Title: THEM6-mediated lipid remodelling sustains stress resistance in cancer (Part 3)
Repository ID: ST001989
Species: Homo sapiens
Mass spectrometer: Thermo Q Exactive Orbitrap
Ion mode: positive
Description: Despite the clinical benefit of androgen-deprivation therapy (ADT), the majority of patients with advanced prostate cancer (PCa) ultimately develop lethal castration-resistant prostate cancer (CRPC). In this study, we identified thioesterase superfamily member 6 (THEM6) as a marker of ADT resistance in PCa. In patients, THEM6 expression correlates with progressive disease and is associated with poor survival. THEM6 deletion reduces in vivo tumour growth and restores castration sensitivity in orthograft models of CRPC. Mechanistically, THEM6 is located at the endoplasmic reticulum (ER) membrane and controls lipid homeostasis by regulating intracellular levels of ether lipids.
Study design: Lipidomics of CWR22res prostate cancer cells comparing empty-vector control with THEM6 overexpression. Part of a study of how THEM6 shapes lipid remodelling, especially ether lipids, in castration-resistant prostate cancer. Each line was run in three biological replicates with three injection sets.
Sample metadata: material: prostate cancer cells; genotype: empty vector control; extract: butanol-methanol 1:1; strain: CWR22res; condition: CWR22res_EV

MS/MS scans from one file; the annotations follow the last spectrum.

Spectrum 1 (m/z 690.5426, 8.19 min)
60.0149 = 5 | 138.9094 = 8 | 180.8877 = 7 | 184.0727 = 100 = C5H15NO4P+ | 549.4815 = 18
Spectrum 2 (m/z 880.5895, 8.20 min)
67.0597 = 4 | 603.5331 = 100 = C39H71O4+
Spectrum 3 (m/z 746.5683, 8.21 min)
184.0728 = 100 = C5H15NO4P+ | 402.4149 = 4 | 403.3623 = 3 | 746.5621 = 10 = C41H81NO8P+ precursor
Spectrum 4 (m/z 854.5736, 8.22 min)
313.2736 = 16 = C19H37O3+ | 577.5176 = 100 = C37H69O4+
Spectrum 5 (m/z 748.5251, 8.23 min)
62.8938 = 7 | 70.9970 = 7 | 92.9219 = 10 | 93.0695 = 9 = C7H9+ | 120.0562 = 8 | 184.0728 = 100 = C5H15NO4P+ | 185.0759 = 22 | 250.9445 = 10 | 359.2564 = 80 = C23H35O3+ | 372.4496 = 11 |
390.2724 = 30 | 577.5339 = 10 = C41H69O+ | 731.7639 = 11
Spectrum 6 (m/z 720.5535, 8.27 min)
184.0728 = 100 = C5H15NO4P+ | 720.5517 = 9 = C39H79NO8P+ precursor
Spectrum 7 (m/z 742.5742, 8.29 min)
87.0586 = 9 | 133.0452 = 10 | 166.9827 = 10 | 184.0725 = 100 = C5H15NO4P+ | 216.9150 = 11 | 269.0458 = 11 | 339.7626 = 10
Spectrum 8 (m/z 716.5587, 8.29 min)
97.0152 = 3 | 106.0385 = 3 | 184.0727 = 100 = C5H15NO4P+ | 195.7676 = 4 | 472.7058 = 4 | 575.5024 = 9 = C37H67O4+
Spectrum 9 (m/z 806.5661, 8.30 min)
86.0962 = 23 = C5H12N+ | 146.9810 = 29 = C2H5NaO4P+ | 184.0728 = 100 | 218.9430 = 43 | 334.4146 = 26 | 623.4987 = 81 | 702.8026 = 25 | 747.4860 = 63 | 806.5592 = 43 = C44H82NNaO8P+ precursor
Spectrum 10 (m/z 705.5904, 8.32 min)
184.0728 = 100 = C5H15NO4P+
Spectrum 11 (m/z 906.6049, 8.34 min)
85.0405 = 6 | 174.2013 = 6 | 313.2662 = 7 | 374.3732 = 7 | 629.5481 = 100 = C41H73O4+ | 652.1314 = 7 | 672.9341 = 7
Spectrum 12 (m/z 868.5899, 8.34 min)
65.0640 = 6 | 103.9260 = 6 | 108.1003 = 6 | 313.7467 = 7 | 381.7244 = 8 | 509.4299 = 8 = C28H62O5P+ | 591.5331 = 100 = C38H71O4+ | 596.3004 = 9 | 617.9759 = 7 | 632.5609 = 8 = C40H74NO4+ |
813.1328 = 9
Spectrum 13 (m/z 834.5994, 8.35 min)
59.9055 = 3 | 63.0178 = 4 | 69.9265 = 4 | 78.9304 = 4 | 173.1225 = 4 | 181.8358 = 4 | 184.0730 = 100 = C5H15NO4P+ | 196.1904 = 4 | 366.4092 = 4 = C25H52N+ | 610.8201 = 6 |
714.6369 = 4 = C46H84NO4+ | 743.8752 = 4 | 753.0326 = 5 | 763.8617 = 4
Spectrum 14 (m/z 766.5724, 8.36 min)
124.8526 = 6 | 184.0730 = 100 = C5H15NO4P+ | 339.2873 = 7 = C21H39O3+ | 349.9622 = 6 | 376.8218 = 5 | 422.2085 = 5 | 470.7231 = 6 | 577.5124 = 22 | 614.4216 = 5 | 625.5189 = 44 = C41H69O4+ |
766.5651 = 9 = C44H81NO7P+ precursor
Spectrum 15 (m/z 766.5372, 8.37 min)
61.0916 = 5 | 63.8954 = 6 | 79.0456 = 5 | 95.0856 = 7 = C7H11+ | 104.0597 = 4 | 184.0730 = 100 = C5H15NO4P+ | 208.2108 = 5 | 322.7143 = 5 | 339.2885 = 23 = C21H39O3+ | 508.2695 = 6 |
577.5154 = 20 = C37H69O4+ | 623.0464 = 7 | 625.5184 = 89 = C41H69O4+ | 684.7316 = 6
Spectrum 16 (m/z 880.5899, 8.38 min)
67.0600 = 4 | 313.2733 = 6 = C19H37O3+ | 341.3037 = 17 = C21H41O3+ | 603.5332 = 100 = C39H71O4+
Spectrum 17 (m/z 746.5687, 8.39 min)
184.0729 = 100 = C5H15NO4P+ | 746.5688 = 6 = C41H81NO8P+ precursor
Spectrum 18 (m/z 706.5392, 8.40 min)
174.9141 = 4 | 184.0089 = 3 | 184.0730 = 100 = C5H15NO4P+ | 357.1537 = 4 | 463.1819 = 4
Spectrum 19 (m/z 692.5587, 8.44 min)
184.0729 = 100 = C5H15NO4P+ | 185.0764 = 15
Spectrum 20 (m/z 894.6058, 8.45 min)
157.1047 = 11 | 236.8607 = 12 | 263.1587 = 12 | 537.9822 = 15 | 617.5474 = 100 = C40H73O4+ | 617.6479 = 15 | 617.6642 = 13 | 829.6281 = 14
Spectrum 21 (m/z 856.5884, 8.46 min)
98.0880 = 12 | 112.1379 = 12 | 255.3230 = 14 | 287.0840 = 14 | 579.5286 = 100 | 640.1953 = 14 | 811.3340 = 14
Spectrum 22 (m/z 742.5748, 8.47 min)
152.8992 = 4 | 184.0728 = 100 = C5H15NO4P+ | 436.1656 = 5 | 538.3768 = 5 | 543.9512 = 5 | 742.5695 = 7 = C42H81NO7P+ precursor

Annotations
1 (690.5426): [M+H]+ of PC O-30:1, C38H76NO7P (rule-based lipid annotation). Only the total of carbons and double bonds is known.
2 (880.5895): [M+NH4]+ of PI 36:2, C45H83O13P (rule-based lipid annotation).
3 (746.5683): Likely formula C41H80NO8P ([M+H]+, ion C41H81NO8P+). Class: Glycerophospholipids.
4 (854.5736): Level 3: PI 34:1 | C43H81O13P | [M+NH4]+. Sum composition; the individual chains are not resolved.
5 (748.5251): Level 4: C43H75NO7P+.
6 (720.5535): Composition C39H79NO8P+; not identified further. Class: Glycerophospholipids.
7 (742.5742): [M+H]+ of PC O-34:3, C42H80NO7P (rule-based lipid annotation).
8 (716.5587): ether phosphatidylcholine; PC O-32:2; C40H78NO7P; [M+H]+. Only the total of carbons and double bonds is known.
9 (806.5661): Composition C44H82NNaO8P+; not identified further. Class: Glycerophospholipids.
10 (705.5904): Fragments are those of a sphingomyelin. Mass fits SM 34:0;O2, C39H81N2O6P, as [M+H]+. Only the total of carbons and double bonds is known.
11 (906.6049): phosphatidylinositol; PI 38:3; C47H85O13P; [M+NH4]+.
12 (868.5899): [M+NH4]+ of PI 35:1, C44H83O13P (rule-based lipid annotation).
13 (834.5994): Lipid: PC 40:6 (C48H84NO8P, [M+H]+).
14 (766.5724): [M+H]+ of PC O-36:5, C44H80NO7P (rule-based lipid annotation).
15 (766.5372): Composition C43H77NO8P+; not identified further. Class: Glycerophospholipids.
16 (880.5899): phosphatidylinositol; PI 36:2; C45H83O13P; [M+NH4]+.
17 (746.5687): Lipid PC 33:1 (C41H80NO8P, [M+H]+); chains and positions are not fixed.
18 (706.5392): phosphatidylcholine; PC 30:0; C38H76NO8P; [M+H]+. Only the total of carbons and double bonds is known.
19 (692.5587): Likely formula C38H78NO7P ([M+H]+, ion C38H79NO7P+). Class: Glycerophospholipids.
20 (894.6058): Level 3: PI 37:2 | C46H85O13P | [M+NH4]+.
21 (856.5884): Fragments are those of a phosphatidylinositol. Mass fits PI 34:0, C43H83O13P, as [M+NH4]+.
22 (742.5748): ether phosphatidylcholine; PC O-34:3; C42H80NO7P; [M+H]+.
